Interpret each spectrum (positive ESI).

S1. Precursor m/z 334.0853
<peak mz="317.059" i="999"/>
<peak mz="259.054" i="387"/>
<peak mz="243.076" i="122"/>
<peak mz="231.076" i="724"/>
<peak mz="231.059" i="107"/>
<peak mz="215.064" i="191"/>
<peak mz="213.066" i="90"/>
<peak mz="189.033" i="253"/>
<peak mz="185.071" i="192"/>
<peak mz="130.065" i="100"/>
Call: Best ion formula, uncertain: C15H16N3O4S+. It comes off at 2.3 min.
Annotated peaks: 317.059: C15H13N2O4S+ (loss of NH3); 259.054: C13H11N2O2S+ (loss of C2H5NO2); 243.076: C13H11N2O3+ (loss of C2H5NOS); 231.076: C12H11N2O3+; 231.059: C12H11N2OS+; 215.064: C12H11N2S+; 213.066: C12H9N2O2+; 185.071: C11H9N2O+; 130.065: C9H8N+

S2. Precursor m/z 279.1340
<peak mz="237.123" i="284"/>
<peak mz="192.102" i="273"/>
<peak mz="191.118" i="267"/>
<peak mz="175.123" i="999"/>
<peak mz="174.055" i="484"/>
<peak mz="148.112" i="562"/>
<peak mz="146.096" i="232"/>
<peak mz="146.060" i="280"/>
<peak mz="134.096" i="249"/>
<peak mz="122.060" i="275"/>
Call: C14H19N2O4+; most likely C14H18N2O4 as [M+H]+. No structure assigned. It comes off at 2.3 min.
Annotated peaks: 237.123: C12H17N2O3+ (loss of C2H2O); 192.102: C11H14NO2+ (loss of C3H5NO2); 191.118: C11H15N2O+ (loss of C3H4O3); 175.123: C11H15N2+; 174.055: C10H8NO2+; 148.112: C10H14N+; 146.096: C10H12N+; 146.060: C9H8NO+; 134.096: C9H12N+; 122.060: C7H8NO+

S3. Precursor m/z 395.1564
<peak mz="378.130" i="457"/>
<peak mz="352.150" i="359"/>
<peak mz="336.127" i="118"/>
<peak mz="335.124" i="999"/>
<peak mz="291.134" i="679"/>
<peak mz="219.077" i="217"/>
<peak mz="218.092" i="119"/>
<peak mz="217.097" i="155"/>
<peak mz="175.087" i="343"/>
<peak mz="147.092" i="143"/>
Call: Ion formula C17H23N4O7+; adduct and structure open. It comes off at 2.2 min.
Annotated peaks: 378.130: C17H20N3O7+ (loss of NH3); 352.150: C16H22N3O6+ (loss of HNCO); 335.124: C16H19N2O6+ (loss of CH4N2O); 291.134: C15H19N2O4+; 219.077: C11H11N2O3+; 218.092: C11H12N3O2+; 217.097: C12H13N2O2+; 175.087: C10H11N2O+; 147.092: C9H11N2+

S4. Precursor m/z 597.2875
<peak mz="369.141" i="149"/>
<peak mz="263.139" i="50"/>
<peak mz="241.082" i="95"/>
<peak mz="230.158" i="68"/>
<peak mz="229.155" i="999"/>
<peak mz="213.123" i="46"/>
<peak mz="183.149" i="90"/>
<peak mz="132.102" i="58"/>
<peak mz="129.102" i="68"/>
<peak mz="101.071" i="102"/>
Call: C26H41N6O10+; most likely C26H40N6O10 as [M+H]+. No structure assigned. It comes off at 2.2 min.
Annotated peaks: 369.141: C15H21N4O7+; 263.139: C14H19N2O3+; 241.082: C10H13N2O5+; 229.155: C11H21N2O3+; 213.123: C10H17N2O3+; 183.149: C10H19N2O+; 132.102: C6H14NO2+; 129.102: C6H13N2O+; 101.071: C4H9N2O+
Chance of each structure for C26H40N6O10 [M+H]+: 11% CCC(C)C(NC(=O)C1CCCN1C(=O)C(CCC(N)=O)NC(=O)C(CCC(=O)O)NC(=O)C1CCC(=O)N1)C(=O)O (in silico); 3% CC(C)CC(NC(=O)C1CCCN1C(=O)C(CCC(N)=O)NC(=O)C(CCC(=O)O)NC(=O)C1CCC(=O)N1)C(=O)O (in silico); 86% none of these

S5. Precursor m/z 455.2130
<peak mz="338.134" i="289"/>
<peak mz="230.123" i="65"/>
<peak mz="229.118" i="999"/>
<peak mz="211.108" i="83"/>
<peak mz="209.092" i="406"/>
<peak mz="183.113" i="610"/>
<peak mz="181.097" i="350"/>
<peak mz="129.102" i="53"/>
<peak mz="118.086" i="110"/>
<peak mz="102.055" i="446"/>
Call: Ion formula C20H31N4O8+; adduct and structure open. It comes off at 2.2 min.
Annotated peaks: 338.134: C15H20N3O6+; 229.118: C10H17N2O4+; 211.108: C10H15N2O3+; 209.092: C10H13N2O3+; 183.113: C9H15N2O2+; 181.097: C9H13N2O2+; 129.102: C6H13N2O+; 118.086: C5H12NO2+; 102.055: C4H8NO2+

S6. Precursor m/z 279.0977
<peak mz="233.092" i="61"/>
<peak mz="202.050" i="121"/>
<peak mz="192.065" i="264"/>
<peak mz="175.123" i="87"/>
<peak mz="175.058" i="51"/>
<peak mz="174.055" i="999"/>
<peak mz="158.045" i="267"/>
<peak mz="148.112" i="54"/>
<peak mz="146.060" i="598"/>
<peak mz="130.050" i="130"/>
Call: C13H15N2O5+; most likely C13H14N2O5 as [M+H]+. No structure assigned. Likely class: Organooxygen compounds. It comes off at 2.2 min.
Annotated peaks: 233.092: C12H13N2O3+ (loss of CH2O2); 202.050: C11H8NO3+ (loss of C2H7NO2); 192.065: C10H10NO3+ (loss of C3H5NO2); 174.055: C10H8NO2+; 158.045: C6H8NO4+; 148.112: C10H14N+; 146.060: C9H8NO+; 130.050: C5H8NO3+
Chance of each structure for C13H14N2O5 [M+H]+: 15% 2-acetamido-4-(2-formamidophenyl)-4-oxobutanoic acid, CC(=O)NC(CC(=O)c1ccccc1NC=O)C(=O)O (in silico); 5% CC(=O)C(=O)NC(CC(=O)c1ccccc1N)C(=O)O; 80% none of these

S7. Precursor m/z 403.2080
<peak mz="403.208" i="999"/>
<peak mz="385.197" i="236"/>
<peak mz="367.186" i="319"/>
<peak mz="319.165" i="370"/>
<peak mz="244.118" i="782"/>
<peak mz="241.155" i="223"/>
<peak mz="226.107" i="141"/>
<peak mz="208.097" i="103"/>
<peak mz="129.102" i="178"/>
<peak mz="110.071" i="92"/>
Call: C18H31N2O8+; most likely C18H30N2O8 as [M+H]+. No structure assigned. Likely class: Carboxylic acids and derivatives. It comes off at 2.2 min.
Annotated peaks: 403.208: C18H31N2O8+ (precursor); 385.197: C18H29N2O7+ (loss of H2O); 367.186: C18H27N2O6+ (loss of 2 H2O); 319.165: C17H23N2O4+ (loss of CH8O4); 244.118: C11H18NO5+; 241.155: C12H21N2O3+; 226.107: C11H16NO4+; 208.097: C11H14NO3+; 129.102: C6H13N2O+

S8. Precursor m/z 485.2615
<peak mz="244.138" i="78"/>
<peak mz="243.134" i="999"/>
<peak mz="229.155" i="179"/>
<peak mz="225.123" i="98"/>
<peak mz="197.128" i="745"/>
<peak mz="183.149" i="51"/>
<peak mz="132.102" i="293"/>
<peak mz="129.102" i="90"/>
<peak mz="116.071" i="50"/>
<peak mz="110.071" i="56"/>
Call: Ion formula C22H37N4O8+; adduct and structure open. It comes off at 2.2 min.
Annotated peaks: 243.134: C11H19N2O4+; 229.155: C11H21N2O3+; 225.123: C11H17N2O3+; 197.128: C10H17N2O2+; 183.149: C10H19N2O+; 132.102: C6H14NO2+; 129.102: C6H13N2O+; 116.071: C5H10NO2+; 110.071: C5H8N3+

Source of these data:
Species: Streptomyces sp.
Acquired on: Q Exactive
Study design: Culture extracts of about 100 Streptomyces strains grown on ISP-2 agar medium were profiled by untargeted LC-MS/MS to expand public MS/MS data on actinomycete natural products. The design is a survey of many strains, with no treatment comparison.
Medium: ISP-2 agar
Material: culture extract
Method: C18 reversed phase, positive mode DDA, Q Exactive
Time: 14 days
Extract: methanol
Title: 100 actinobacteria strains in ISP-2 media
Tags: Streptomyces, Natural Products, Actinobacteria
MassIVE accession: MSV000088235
